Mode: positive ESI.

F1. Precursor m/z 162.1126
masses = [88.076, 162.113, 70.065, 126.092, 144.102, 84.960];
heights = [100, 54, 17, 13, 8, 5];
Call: Composition C7H16NO3+; not identified further. Likely class: Carboxylic acids and derivatives. Estimated probability 1.00. RT 2.2 min.
Assigned peaks: 70.065 = C4H8N+ loss of C3H8O3; 88.076 = C4H10NO+ loss of C3H6O2; 126.092 = C7H12NO+ loss of 2 H2O; 144.102 = C7H14NO2+ loss of H2O; 162.113 = precursor

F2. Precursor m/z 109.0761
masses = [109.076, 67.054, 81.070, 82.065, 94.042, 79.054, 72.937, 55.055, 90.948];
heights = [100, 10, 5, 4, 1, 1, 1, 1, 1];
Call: Composition C6H9N2+; not identified further. Likely class: Diazines. Estimated probability 1.00. RT 2.3 min.
Assigned peaks: 55.055 = C4H7+ loss of C2H2N2; 67.054 = C5H7+ loss of CH2N2; 82.065 = C5H8N+ loss of HCN; 109.076 = precursor

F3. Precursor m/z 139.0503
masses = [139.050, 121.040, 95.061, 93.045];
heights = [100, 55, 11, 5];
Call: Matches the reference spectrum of Urocanic acid. Formula C6H6N2O2, ion [M+H]+, structure O=C(O)C=Cc1cnc[nH]1. RT 2.3 min.
Assigned peaks: 93.045 = C5H5N2+ loss of CH2O2; 95.061 = C5H7N2+ loss of CO2; 121.040 = C6H5N2O+ loss of H2O; 139.050 = precursor

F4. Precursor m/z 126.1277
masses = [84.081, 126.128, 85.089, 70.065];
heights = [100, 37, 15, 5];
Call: Composition C8H16N+; not identified further. Likely class: Organonitrogen compounds. Estimated probability 1.00. RT 2.4 min.
Assigned peaks: 70.065 = C4H8N+ loss of C4H8; 84.081 = C5H10N+ loss of C3H6; 126.128 = precursor
Chance of each structure for C8H16N [M]+: dimethyl-bis(prop-2-enyl)azanium, C=CC[N+](C)(C)CC=C (0.40); other (0.60)

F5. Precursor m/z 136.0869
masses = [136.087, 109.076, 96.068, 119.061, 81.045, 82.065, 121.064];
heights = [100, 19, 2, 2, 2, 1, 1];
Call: Composition C7H10N3+; not identified further. Estimated probability 1.00. RT 2.5 min.
Assigned peaks: 81.045 = C4H5N2+ loss of C3H5N; 82.065 = C5H8N+ loss of C2H2N2; 109.076 = C6H9N2+ loss of HCN; 119.061 = C7H7N2+ loss of NH3; 136.087 = precursor

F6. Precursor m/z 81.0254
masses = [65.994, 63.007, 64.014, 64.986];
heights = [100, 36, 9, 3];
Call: Unassigned. RT 2.7 min.

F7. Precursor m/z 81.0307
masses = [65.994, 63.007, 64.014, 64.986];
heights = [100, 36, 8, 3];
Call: Unknown. RT 2.7 min.

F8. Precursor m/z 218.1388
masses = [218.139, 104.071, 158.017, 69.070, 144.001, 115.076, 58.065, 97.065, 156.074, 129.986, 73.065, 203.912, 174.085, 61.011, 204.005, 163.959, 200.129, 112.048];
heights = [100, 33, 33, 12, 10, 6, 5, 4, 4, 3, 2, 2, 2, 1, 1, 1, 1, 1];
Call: Composition C10H20NO4+; not identified further. Likely class: Carboxylic acids and derivatives. Estimated probability 0.99. RT 3.0 min.
Assigned peaks: 58.065 = C3H8N+; 69.070 = C5H9+; 73.065 = C4H9O+; 97.065 = C6H9O+; 104.071 = C4H10NO2+; 115.076 = C6H11O2+; 218.139 = precursor

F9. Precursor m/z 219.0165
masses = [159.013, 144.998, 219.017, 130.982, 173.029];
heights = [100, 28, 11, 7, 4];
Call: Unassigned. RT 3.1 min.

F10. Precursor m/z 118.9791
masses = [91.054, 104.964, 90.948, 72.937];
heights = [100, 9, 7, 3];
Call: No confident match or formula. RT 3.2 min.

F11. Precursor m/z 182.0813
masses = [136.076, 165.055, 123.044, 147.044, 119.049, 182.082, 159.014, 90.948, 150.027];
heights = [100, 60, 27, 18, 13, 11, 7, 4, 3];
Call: [M+H]+, C9H11NO3, NC(Cc1ccc(O)cc1)C(=O)O, Tyrosine [level 2]. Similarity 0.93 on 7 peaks. RT 3.2 min.
Assigned peaks: 119.049 = C8H7O+ loss of CH5NO2; 123.044 = C7H7O2+ loss of C2H5NO; 136.076 = C8H10NO+ loss of CH2O2; 147.044 = C9H7O2+ loss of H2O + NH3; 165.055 = C9H9O3+ loss of NH3; 182.082 = precursor

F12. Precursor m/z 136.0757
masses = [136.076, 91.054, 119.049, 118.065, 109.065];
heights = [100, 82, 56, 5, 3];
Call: Composition C8H10NO+; not identified further. Possibly formed in the source. Estimated probability 1.00. RT 3.2 min.
Assigned peaks: 91.054 = C7H7+ loss of CH3NO; 118.065 = C8H8N+ loss of H2O; 119.049 = C8H7O+ loss of NH3; 136.076 = precursor

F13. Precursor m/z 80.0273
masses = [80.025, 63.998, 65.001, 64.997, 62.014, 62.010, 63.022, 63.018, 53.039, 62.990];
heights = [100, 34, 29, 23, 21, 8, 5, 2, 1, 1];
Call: Unknown. RT 3.4 min.

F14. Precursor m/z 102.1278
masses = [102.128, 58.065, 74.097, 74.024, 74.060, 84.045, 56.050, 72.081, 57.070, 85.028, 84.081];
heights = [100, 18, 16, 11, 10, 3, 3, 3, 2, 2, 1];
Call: Likely formula C6H15N ([M+H]+, ion C6H16N+). Likely class: Organonitrogen compounds. Estimated probability 0.99. RT 3.8 min.
Assigned peaks: 57.070 = C4H9+ loss of C2H7N; 58.065 = C3H8N+ loss of C3H8; 72.081 = C4H10N+ loss of C2H6; 74.097 = C4H12N+ loss of C2H4; 102.128 = precursor
Chance of each structure for C6H15N [M+H]+: Triethylamine, CCN(CC)CC (0.57); hexylamine, CCCCCCN (0.04); other (0.39)

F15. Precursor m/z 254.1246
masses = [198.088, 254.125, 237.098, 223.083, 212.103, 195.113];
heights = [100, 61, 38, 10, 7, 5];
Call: Likely formula C10H15N5O3 ([M+H]+, ion C10H16N5O3+). Estimated probability 0.88. RT 4.1 min.
Assigned peaks: 198.088 = C8H12N3O3+ loss of C2H4N2; 212.103 = C9H14N3O3+ loss of CH2N2; 223.083 = C9H11N4O3+ loss of CH5N; 237.098 = C10H13N4O3+ loss of NH3; 254.125 = precursor

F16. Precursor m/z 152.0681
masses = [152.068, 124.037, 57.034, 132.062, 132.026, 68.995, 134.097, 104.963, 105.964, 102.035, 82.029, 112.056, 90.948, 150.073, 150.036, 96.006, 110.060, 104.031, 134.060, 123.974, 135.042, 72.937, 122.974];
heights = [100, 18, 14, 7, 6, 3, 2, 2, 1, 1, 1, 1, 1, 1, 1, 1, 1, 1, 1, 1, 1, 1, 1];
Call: Composition C6H11NNaO2+; not identified further. This ion alone may not settle the call. Estimated probability 0.91. RT 4.1 min.
Assigned peaks: 57.034 = C3H5O+ loss of C3H6NNaO; 68.995 = CH2NaO2+ loss of C5H9N; 82.029 = C4H4NO+ loss of C2H7NaO; 96.006 = C2H3NNaO2+ loss of C4H8; 110.060 = C6H8NO+ loss of H3NaO; 124.037 = C4H7NNaO2+ loss of C2H4; 152.068 = precursor

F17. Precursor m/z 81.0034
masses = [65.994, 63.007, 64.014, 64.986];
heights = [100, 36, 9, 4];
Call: Not annotated. RT 4.5 min.

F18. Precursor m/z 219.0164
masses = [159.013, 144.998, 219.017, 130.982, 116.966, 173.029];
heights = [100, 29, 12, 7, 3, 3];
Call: Unknown. RT 4.6 min.

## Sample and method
Instrument: Q Exactive HF
Method: LC-HRMS Q Exactive HF, positive mode
Extract: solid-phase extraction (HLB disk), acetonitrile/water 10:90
Setting: river, Luxembourg monitoring
Material: river surface water
Data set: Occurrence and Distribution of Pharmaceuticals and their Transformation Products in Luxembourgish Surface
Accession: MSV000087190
